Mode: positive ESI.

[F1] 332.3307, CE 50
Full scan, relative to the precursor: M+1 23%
strong (>30%): 58.0650 [C3H8N+] 91.0541 [C7H7+] 332.3312 [C23H42N+ precursor]
medium (5-30%): 240.2682 [C16H34N+]
Identity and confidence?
[M]+ of C23H42N: Benzyl-dimethyl-tetradecylammonium, CCCCCCCCCCCCCC[N+](C)(C)Cc1ccccc1, or an isomer much like it. Likely class: Benzene and substituted derivatives. RT = 1176 s.
Candidates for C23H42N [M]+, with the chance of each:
  Benzyl-dimethyl-tetradecylammonium, CCCCCCCCCCCCCC[N+](C)(C)Cc1ccccc1 0.96
  something else 0.04

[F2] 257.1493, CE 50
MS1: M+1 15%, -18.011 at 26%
strong (>30%): 70.0652 [C4H8N+] 98.0601 [C5H8NO+] 98.0963 [C6H12N+]
medium (5-30%): 95.0428 126.0550 [C6H8NO2+] 175.0370
Annotation?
C12H21N2O4+; most likely C12H20N2O4 as [M+H]+. No structure assigned. RT = 1176 s.
Candidates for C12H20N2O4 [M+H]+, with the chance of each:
  CCC(C)C(NC(=O)CN1CCCC1=O)C(=O)O 0.10
  CC(C)CC(NC(=O)C1CCCN1C=O)C(=O)O (in silico) 0.06
  CCC(C)C(NC(=O)C1CCCN1C=O)C(=O)O (in silico) 0.05
  CC(C)CC(NC(=O)CN1CCCC1=O)C(=O)O 0.03
  something else 0.76

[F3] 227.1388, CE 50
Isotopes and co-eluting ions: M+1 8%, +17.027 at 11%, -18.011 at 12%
strong (>30%): 58.0652 [C3H8N+] 68.0495 [C4H6N+] 69.0698 [C5H9+] 70.0652 [C4H8N+] 81.0793 86.0605 [C4H8NO+] 86.0963 [C5H12N+] 88.9316 124.1125 [C8H14N+] 181.1339 [C10H17N2O+]
What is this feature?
C11H19N2O3+; most likely C11H18N2O3 as [M+H]+. No structure assigned. RT = 1176 s.
Candidates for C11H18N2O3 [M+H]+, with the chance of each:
  CC(C)CC1NC(=O)C2C(O)CCN2C1=O 0.20
  cyclo(2-Hydroxy-Pro-Leu), CC(C)CC1NC(=O)C2(O)CCCN2C1=O 0.13
  CCC(C)C1NC(=O)C2C(O)CCN2C1=O 0.12
  Staphyloamide A, CCC(C)C1NC(=O)C2(O)CCCN2C1=O 0.04
  CCC(C)C1NC(=O)C2CCC(O)N2C1=O 0.04
  something else 0.47

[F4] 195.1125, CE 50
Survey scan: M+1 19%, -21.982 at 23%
strong (>30%): 70.0649 [C4H8N+] 98.0602 [C5H8NO+] 195.1126 [C10H15N2O2+ precursor]
medium (5-30%): 78.0918
What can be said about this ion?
Ion formula C10H15N2O2+; adduct and structure open. RT = 1177 s

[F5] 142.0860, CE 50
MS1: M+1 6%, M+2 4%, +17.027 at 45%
strong (>30%): 70.0650 [C4H8N+] 96.0808 [C6H10N+] 142.0861 [C7H12NO2+ precursor]
medium (5-30%): 114.0913 [C6H12NO+]
What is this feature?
Ion formula C7H12NO2+; adduct and structure open. RT = 1177 s.
Candidates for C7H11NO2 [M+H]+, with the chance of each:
  CC1OC(=O)C2CCCN12 0.18
  something else 0.82

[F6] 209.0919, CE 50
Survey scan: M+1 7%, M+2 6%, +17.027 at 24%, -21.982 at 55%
strong (>30%): 70.0650 [C4H8N+] 84.0444 [C4H6NO+]
medium (5-30%): 75.0807 125.0706 [C6H9N2O+] 161.1259 181.0979 [C9H13N2O2+]
Best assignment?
Ion formula C10H13N2O3+; adduct and structure open. Likely class: Carboxylic acids and derivatives. RT = 1177 s.
Candidates, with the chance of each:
  1,7-diazatricyclo[7.3.0.03,7]dodecane-2,6,8-trione, O=C1C2CCC(=O)N2C(=O)C2CCCN12 as [M+H]+ 0.21
  Cyclo(Pro-Glu), O=C(O)CCC1NC(=O)C2CCCN2C1=O as [M+H-H2O]+ 0.10
  PyroGlu-Pro, O=C1CCC(C(=O)N2CCCC2C(=O)O)N1 as [M+H-H2O]+ 0.06
  something else 0.63

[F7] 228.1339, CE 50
strong (>30%): 70.0650 [C4H8N+] 72.0806 [C4H10N+] 84.0809 [C5H10N+] 127.0869 [C6H11N2O+] 183.1141 211.1443
Which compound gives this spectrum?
Ion formula C10H18N3O3+; adduct and structure open. This ion alone may not settle the call. RT = 1177 s

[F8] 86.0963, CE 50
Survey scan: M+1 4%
strong (>30%): 44.0494 [C2H6N+] 86.0963 [C5H12N+ precursor]
medium (5-30%): 41.0384 [C3H5+] 43.0541 [C3H7+] 69.0697 [C5H9+]
weak (<5%): 42.0337 56.0493 57.0572 58.0648 69.0334
Identity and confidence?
Ion formula C5H12N+; adduct and structure open. RT = 1177 s

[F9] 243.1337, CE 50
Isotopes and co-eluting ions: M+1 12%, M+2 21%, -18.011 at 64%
strong (>30%): 84.0807 [C5H10N+] 86.0964 [C5H12N+] 98.0600 [C5H8NO+] 98.0965 [C6H12N+]
medium (5-30%): 69.0807 70.0652 [C4H8N+] 84.0444 [C4H6NO+]
What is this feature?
Ion formula C11H19N2O4+; adduct and structure open. RT = 1177 s

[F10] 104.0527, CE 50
strong (>30%): 56.0494 [C3H6N+] 61.0105 [C2H5S+]
medium (5-30%): 57.0335 87.0438
weak (<5%): 49.9405 60.0713
What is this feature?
Ion formula C4H10NS+; adduct and structure open. Possibly formed in the source. RT = 1178 s

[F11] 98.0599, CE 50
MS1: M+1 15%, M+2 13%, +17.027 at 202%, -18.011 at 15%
strong (>30%): 70.0650 [C4H8N+] 98.0603 [C5H8NO+ precursor]
medium (5-30%): 55.0542 [C4H7+]
Best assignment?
Ion formula C5H8NO+; adduct and structure open. RT = 1178 s.
Candidates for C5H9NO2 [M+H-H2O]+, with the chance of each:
  Proline, O=C(O)C1CCCN1 0.18
  something else 0.82

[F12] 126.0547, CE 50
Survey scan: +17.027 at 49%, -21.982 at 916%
strong (>30%): 70.0651 [C4H8N+] 98.0597 [C5H8NO+] 126.0551 [C6H8NO2+ precursor]
medium (5-30%): 41.9882 109.0743
Best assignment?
Ion formula C6H8NO2+; adduct and structure open. RT = 1178 s

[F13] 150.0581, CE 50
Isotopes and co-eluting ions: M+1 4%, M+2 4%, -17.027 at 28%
strong (>30%): 56.0493 [C3H6N+] 61.0105 [C2H5S+] 104.0527 [C4H10NS+]
medium (5-30%): 55.9073 85.8976 87.0264 102.0552 [C4H8NO2+] 130.1591 133.0318 [C5H9O2S+]
Which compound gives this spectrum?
[M+H]+ of Methionine (C5H11NO2S); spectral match. CSCCC(N)C(=O)O No standard was run, so an isomer is possible. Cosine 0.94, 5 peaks. RT = 1178 s

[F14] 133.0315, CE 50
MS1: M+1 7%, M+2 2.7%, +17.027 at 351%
strong (>30%): 44.9793 [CHS+] 61.0106 [C2H5S+] 87.0261 [C4H7S+]
medium (5-30%): 53.0387 [C4H5+] 57.0335 [C3H5O+] 58.9949 [C2H3S+] 65.9069 85.0104 [C4H5S+] 85.0282 [C4H5O2+] 133.0321 [C5H9O2S+ precursor]
Best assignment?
Ion formula C5H9O2S+; adduct and structure open. RT = 1178 s

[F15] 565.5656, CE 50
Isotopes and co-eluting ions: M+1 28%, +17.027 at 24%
strong (>30%): 282.2786 [C18H36NO+] 310.3108 [C20H40NO+]
medium (5-30%): 61.9348 130.0073
Identity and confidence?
Ion formula C36H73N2O2+; adduct and structure open. RT = 1179 s.
Candidates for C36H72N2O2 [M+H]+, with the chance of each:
  N-[2-(hexadecanoylamino)ethyl]octadecanamide, CCCCCCCCCCCCCCCCCC(=O)NCCNC(=O)CCCCCCCCCCCCCCC 0.28
  N-[4-(hexadecanoylamino)butyl]hexadecanamide, CCCCCCCCCCCCCCCC(=O)NCCCCNC(=O)CCCCCCCCCCCCCCC 0.04
  something else 0.68

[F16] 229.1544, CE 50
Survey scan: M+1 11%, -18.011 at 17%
strong (>30%): 70.0650 [C4H8N+]
weak (<5%): 229.1553 [C11H21N2O3+ precursor]
What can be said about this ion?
Ion formula C11H21N2O3+; adduct and structure open. RT = 1179 s.
Candidates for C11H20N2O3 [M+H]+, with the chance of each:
  Pro-ile, CCC(C)C(NC(=O)C1CCCN1)C(=O)O 0.12
  something else 0.88

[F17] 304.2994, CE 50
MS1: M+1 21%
strong (>30%): 58.0650 [C3H8N+] 91.0541 [C7H7+]
medium (5-30%): 212.2370 [C14H30N+] 304.3000 [C21H38N+ precursor]
weak (<5%): 84.0812
Which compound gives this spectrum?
Ion formula C21H38N+; adduct and structure open. RT = 1179 s

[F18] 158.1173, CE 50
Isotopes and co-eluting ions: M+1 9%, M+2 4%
strong (>30%): 56.0495 [C3H6N+] 112.1122 [C7H14N+] 158.1174 [C8H16NO2+ precursor]
medium (5-30%): 69.0698 [C5H9+]
Which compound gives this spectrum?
Ion formula C8H16NO2+; adduct and structure open. RT = 1179 s.
Candidates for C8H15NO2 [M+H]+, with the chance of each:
  2-piperidin-1-ylpropanoic acid, CC(C(=O)O)N1CCCCC1 0.07
  4,4,5-trimethylpyrrolidine-2-carboxylic acid, CC1NC(C(=O)O)CC1(C)C 0.03
  something else 0.90

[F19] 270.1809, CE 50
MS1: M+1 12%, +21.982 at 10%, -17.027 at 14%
strong (>30%): 69.9216 84.0807 [C5H10N+] 86.0966 [C5H12N+] 112.0757 [C6H10NO+] 113.1071 [C6H13N2+] 141.1027 [C7H13N2O+] 211.1439 [C11H19N2O2+] 225.1608 242.1854 [C12H24N3O2+]
medium (5-30%): 144.9038
Annotation?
Ion formula C13H24N3O3+; adduct and structure open. RT = 1179 s

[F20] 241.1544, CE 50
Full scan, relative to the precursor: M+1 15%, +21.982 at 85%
strong (>30%): 70.0652 [C4H8N+] 72.0808 [C4H10N+] 86.0964 [C5H12N+] 241.1562 [C12H21N2O3+ precursor]
medium (5-30%): 82.0652 [C5H8N+]
What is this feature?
Ion formula C12H21N2O3+; adduct and structure open. RT = 1179 s

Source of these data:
Source: Escherichia coli
Acquired on: Thermo Orbitrap Exploris 240
Run details: material: culture supernatant; time: 0 h; strain: clinical isolate; dose: 4x MIC
Data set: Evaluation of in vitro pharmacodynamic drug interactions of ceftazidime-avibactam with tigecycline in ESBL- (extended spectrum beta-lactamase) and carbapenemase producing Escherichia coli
